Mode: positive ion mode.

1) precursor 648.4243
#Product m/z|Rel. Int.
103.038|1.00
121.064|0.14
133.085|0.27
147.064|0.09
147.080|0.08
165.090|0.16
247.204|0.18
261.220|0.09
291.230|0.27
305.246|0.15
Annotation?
Likely formula C33H58O11 ([M+NH4]+, ion C33H62NO11+). (p = 0.98). RT 15.9 min.
Peaks: 305.246: C20H33O2+; 291.230: C19H31O2+; 261.220: C18H29O+; 247.204: C17H27O+; 165.090: C10H13O2+; 147.080: C10H11O+; 147.064: C6H11O4+; 133.085: C6H13O3+; 121.064: C8H9O+; 103.038: C4H7O3+
Possible structures for C33H58O11 [M+NH4]+ (probability): CCCCCCCCCc1ccc(OCCOCCOCCOCCOCCOCCOCCOCCOCC(=O)O)cc1 (in silico), p=0.19; CCC(C)CCC(CC)c1ccc(OCCOCCOCCOCCOCCOCCOCCOCCOCC(=O)O)cc1, p=0.05; not listed, p=0.76

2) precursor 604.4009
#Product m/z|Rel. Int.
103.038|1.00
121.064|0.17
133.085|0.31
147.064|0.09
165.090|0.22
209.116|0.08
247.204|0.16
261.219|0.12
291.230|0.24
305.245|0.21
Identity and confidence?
Likely formula C31H54O10 ([M+NH4]+, ion C31H58NO10+). (p = 0.90). RT 16.1 min.
Peaks: 305.245: C20H33O2+; 291.230: C19H31O2+; 261.219: C18H29O+; 247.204: C17H27O+; 209.116: C12H17O3+; 165.090: C10H13O2+; 147.064: C6H11O4+; 133.085: C6H13O3+; 121.064: C8H9O+; 103.038: C4H7O3+
Possible structures for C31H54O10 [M+NH4]+ (probability): CCCCCCCCCc1ccc(OCCOCCOCCOCCOCCOCCOCCOCC(=O)O)cc1, p=0.52; CCC(C)CCC(CC)c1ccc(OCCOCCOCCOCCOCCOCCOCCOCC(=O)O)cc1, p=0.06; not listed, p=0.42

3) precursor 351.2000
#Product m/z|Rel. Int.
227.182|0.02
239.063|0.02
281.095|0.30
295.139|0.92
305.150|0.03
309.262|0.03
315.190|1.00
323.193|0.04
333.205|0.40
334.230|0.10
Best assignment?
Unassigned. RT 17.8 min.

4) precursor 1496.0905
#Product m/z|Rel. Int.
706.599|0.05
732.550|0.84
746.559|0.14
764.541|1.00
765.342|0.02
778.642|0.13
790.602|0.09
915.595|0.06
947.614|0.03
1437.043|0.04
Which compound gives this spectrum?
Unknown. RT 37.5 min.

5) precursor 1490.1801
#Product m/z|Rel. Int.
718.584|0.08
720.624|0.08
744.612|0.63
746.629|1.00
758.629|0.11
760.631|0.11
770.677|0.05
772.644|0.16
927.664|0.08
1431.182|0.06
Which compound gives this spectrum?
Not annotated. RT 47.6 min.

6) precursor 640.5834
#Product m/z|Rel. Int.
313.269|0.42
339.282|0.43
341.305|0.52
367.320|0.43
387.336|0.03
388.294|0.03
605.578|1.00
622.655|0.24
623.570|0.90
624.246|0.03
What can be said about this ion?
Composition C39H78NO5+; not identified further. (p = 1.00). RT 56.8 min.
Peaks: 367.320: C23H43O3+; 341.305: C21H41O3+; 313.269: C19H37O3+

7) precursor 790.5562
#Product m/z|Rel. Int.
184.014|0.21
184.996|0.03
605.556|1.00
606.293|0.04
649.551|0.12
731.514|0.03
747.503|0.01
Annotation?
[M+H]+ of PS 36:1, C42H80NO10P (rule-based lipid annotation). Sum composition; the individual chains are not resolved. RT 61.3 min.
Peaks: 649.551: C37H78O6P+; 605.556: C36H78O4P+; 184.014: C7H7NO3P+

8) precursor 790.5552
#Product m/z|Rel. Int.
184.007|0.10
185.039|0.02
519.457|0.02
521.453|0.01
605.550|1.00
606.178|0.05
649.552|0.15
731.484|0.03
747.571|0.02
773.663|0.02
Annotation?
Lipid: PS 36:1 (C42H80NO10P, [M+H]+). Only the total of carbons and double bonds is known. RT 63.6 min.
Peaks: 605.550: C39H73O4+

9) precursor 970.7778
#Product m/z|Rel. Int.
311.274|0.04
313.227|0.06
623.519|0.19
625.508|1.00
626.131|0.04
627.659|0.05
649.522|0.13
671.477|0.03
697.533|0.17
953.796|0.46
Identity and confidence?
Composition C63H104NO6+; not identified further. Class: Glycerolipids. (p = 1.00). RT 65.3 min.
Peaks: 697.533: C44H73O6+; 649.522: C43H69O4+

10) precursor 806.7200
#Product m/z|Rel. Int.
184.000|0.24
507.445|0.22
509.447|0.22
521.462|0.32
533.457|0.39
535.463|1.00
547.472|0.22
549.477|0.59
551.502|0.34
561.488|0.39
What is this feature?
Composition C50H96NO6+; not identified further. (p = 1.00). RT 65.7 min.
Peaks: 561.488: C36H65O4+; 551.502: C35H67O4+; 547.472: C35H63O4+; 533.457: C34H61O4+

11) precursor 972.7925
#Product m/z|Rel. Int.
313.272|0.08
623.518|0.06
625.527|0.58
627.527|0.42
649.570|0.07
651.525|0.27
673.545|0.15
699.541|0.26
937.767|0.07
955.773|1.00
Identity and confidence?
Composition C63H106NO6+; not identified further. Class: Glycerolipids. (p = 0.98). RT 65.8 min.
Peaks: 955.773: C63H103O6+ (NH3 lost); 937.767: C63H101O5+ (H2O + NH3 lost); 651.525: C43H71O4+; 627.527: C41H71O4+; 625.527: C45H69O+; 313.272: C19H37O3+

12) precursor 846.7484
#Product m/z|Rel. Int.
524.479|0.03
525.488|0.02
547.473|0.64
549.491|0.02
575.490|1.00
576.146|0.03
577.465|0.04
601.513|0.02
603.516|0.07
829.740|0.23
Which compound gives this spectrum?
Composition C53H100NO6+; not identified further. (p = 0.93). RT 66.0 min.
Peaks: 547.473: C35H63O4+

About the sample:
Organism or sample type: Homo sapiens
Acquired on: LTQ Orbitrap Velos
Preparation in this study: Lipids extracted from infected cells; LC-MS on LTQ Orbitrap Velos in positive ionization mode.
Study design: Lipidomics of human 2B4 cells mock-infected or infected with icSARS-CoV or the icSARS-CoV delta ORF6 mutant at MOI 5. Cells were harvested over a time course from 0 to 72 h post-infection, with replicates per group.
This injection: strain: 2B4; treatment: icSARS-CoV delta ORF6 mutant infection; dose: MOI 5; time: 72 h post-infection; method: lipidomics, positive ionization, LTQ Orbitrap Velos; material: cells
Project: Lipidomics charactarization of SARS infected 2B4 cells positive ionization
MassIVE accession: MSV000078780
